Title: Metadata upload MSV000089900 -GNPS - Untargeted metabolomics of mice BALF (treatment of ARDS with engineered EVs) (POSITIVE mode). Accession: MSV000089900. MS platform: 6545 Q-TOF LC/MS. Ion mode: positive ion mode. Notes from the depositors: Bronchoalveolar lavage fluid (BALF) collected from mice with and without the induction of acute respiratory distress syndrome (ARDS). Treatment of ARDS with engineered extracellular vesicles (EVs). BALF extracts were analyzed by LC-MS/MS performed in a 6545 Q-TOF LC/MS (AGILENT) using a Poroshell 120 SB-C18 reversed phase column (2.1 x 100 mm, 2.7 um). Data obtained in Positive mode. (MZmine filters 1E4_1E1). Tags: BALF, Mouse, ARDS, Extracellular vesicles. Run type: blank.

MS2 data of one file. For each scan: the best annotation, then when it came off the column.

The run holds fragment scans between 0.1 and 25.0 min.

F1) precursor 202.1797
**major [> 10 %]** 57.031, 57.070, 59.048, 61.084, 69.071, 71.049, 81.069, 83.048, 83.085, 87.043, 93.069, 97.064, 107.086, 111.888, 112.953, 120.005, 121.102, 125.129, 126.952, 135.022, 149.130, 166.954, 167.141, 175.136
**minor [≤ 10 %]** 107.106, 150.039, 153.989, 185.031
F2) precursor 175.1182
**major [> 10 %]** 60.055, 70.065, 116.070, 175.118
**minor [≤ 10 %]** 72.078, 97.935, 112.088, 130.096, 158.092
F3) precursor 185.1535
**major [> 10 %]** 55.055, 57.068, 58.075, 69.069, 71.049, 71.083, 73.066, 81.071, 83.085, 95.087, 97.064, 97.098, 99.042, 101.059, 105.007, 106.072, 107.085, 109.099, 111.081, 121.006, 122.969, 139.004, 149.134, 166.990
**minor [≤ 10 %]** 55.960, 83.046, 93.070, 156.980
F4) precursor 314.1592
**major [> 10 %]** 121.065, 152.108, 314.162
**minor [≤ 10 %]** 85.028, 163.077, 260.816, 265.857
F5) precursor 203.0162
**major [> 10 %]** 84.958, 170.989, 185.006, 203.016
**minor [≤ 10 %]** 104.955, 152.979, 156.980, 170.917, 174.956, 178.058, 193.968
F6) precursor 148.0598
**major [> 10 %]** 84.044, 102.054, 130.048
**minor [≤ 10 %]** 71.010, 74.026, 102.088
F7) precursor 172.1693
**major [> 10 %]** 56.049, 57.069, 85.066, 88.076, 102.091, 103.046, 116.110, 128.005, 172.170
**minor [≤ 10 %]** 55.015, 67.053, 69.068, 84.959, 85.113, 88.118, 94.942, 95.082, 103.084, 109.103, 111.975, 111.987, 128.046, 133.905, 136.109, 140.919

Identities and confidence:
F1 (202.1797): The ion is C11H24NO2+. Elutes at 14.7 min.
Fragment ions: m/z 121.102 C9H13+ loss of C2H11NO2; m/z 107.086 C8H11+ loss of C3H13NO2; m/z 97.064 C6H9O+; m/z 93.069 C7H9+; m/z 87.043 C4H7O2+; m/z 83.085 C6H11+; m/z 83.048 C5H7O+; m/z 81.069 C6H9+; m/z 71.049 C4H7O+; m/z 69.071 C5H9+; m/z 59.048 C3H7O+; m/z 57.070 C4H9+
F2 (175.1182): C6H14N4O2, seen as [M+H]+. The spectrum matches Arginine, N=C(N)NCCCC(N)C(=O)O (MSI level 2). Elutes at 1.1 min.
Fragment ions: m/z 175.118 precursor; m/z 158.092 C6H12N3O2+ loss of NH3; m/z 116.070 C5H10NO2+ (piece *CCCC(N)C(=O)O); m/z 112.088 C5H10N3+ loss of CH5NO2; m/z 70.065 C4H8N+
F3 (185.1535): The ion is C11H21O2+. Elutes at 14.7 min.
Candidates, with the chance of each: 11-hydroxyundecanoic acid, O=C(O)CCCCCCCCCCO as [M+H-H2O]+: 0.21; CCCCCCC1(C)CCC(=O)O1 as [M+H]+: 0.05; delta-Undecalactone, CCCCCCC1CCCC(=O)O1 as [M+H]+: 0.04; other: 0.70
Fragment ions: m/z 149.134 C11H17+ loss of 2 H2O; m/z 111.081 C7H11O+ loss of C4H10O; m/z 107.085 C8H11+ loss of C3H10O2; m/z 101.059 C5H9O2+ loss of C6H12; m/z 97.064 C6H9O+ loss of C5H12O; m/z 95.087 C7H11+ loss of C4H10O2; m/z 93.070 C7H9+ loss of C4H12O2; m/z 83.085 C6H11+; m/z 81.071 C6H9+; m/z 73.066 C4H9O+; m/z 71.049 C4H7O+; m/z 69.069 C5H9+; m/z 55.055 C4H7+
F4 (314.1592): Likely formula C15H23NO6 ([M+H]+, ion C15H24NO6+). Elutes at 2.5 min.
Candidates for C15H23NO6 [M+H]+, with the chance of each: CNCCc1ccc(OC2OC(CO)C(O)C(O)C2O)cc1 (in silico): 0.23; other: 0.77
Fragment ions: m/z 314.162 precursor; m/z 152.108 C9H14NO+; m/z 121.065 C8H9O+; m/z 85.028 C4H5O2+
F5 (203.0162): Likely formula C5H8O7 ([M+Na]+, ion C5H8NaO7+). Elutes at 7.1 min.
Candidates for C5H8O7 [M+Na]+, with the chance of each: COC(O)(C(=O)O)C(O)C(=O)O (in silico): 0.13; COC(=O)C(O)C(O)(O)C(=O)O (in silico): 0.06; other: 0.81
Fragment ions: m/z 203.016 precursor; m/z 185.006 C5H6NaO6+ loss of H2O; m/z 170.989 C4H4NaO6+ loss of CH4O
F6 (148.0598): glutamic acid, NC(CCC(=O)O)C(=O)O; C5H9NO4, [M+H]+. No standard was run. Elutes at 1.3 min.
Candidates for C5H9NO4 [M+H]+, with the chance of each: glutamic acid, NC(CCC(=O)O)C(=O)O: 0.92; other: 0.08
Fragment ions: m/z 130.048 C5H8NO3+ loss of H2O; m/z 102.054 C4H8NO2+ loss of CH2O2; m/z 84.044 C4H6NO+ loss of CH2O2 + H2O
F7 (172.1693): Likely formula C10H21NO ([M+H]+, ion C10H22NO+). Elutes at 14.4 min.
Candidates for C10H21NO [M+H]+, with the chance of each: Decanamide, CCCCCCCCCC(N)=O: 0.34; other: 0.66
Fragment ions: m/z 172.170 precursor; m/z 109.103 C8H13+ loss of C2H9NO; m/z 102.091 C5H12NO+ loss of C5H10; m/z 88.076 C4H10NO+ loss of C6H12; m/z 85.066 C5H9O+ loss of C5H13N; m/z 69.068 C5H9+; m/z 67.053 C5H7+; m/z 57.069 C4H9+; m/z 56.049 C3H6N+
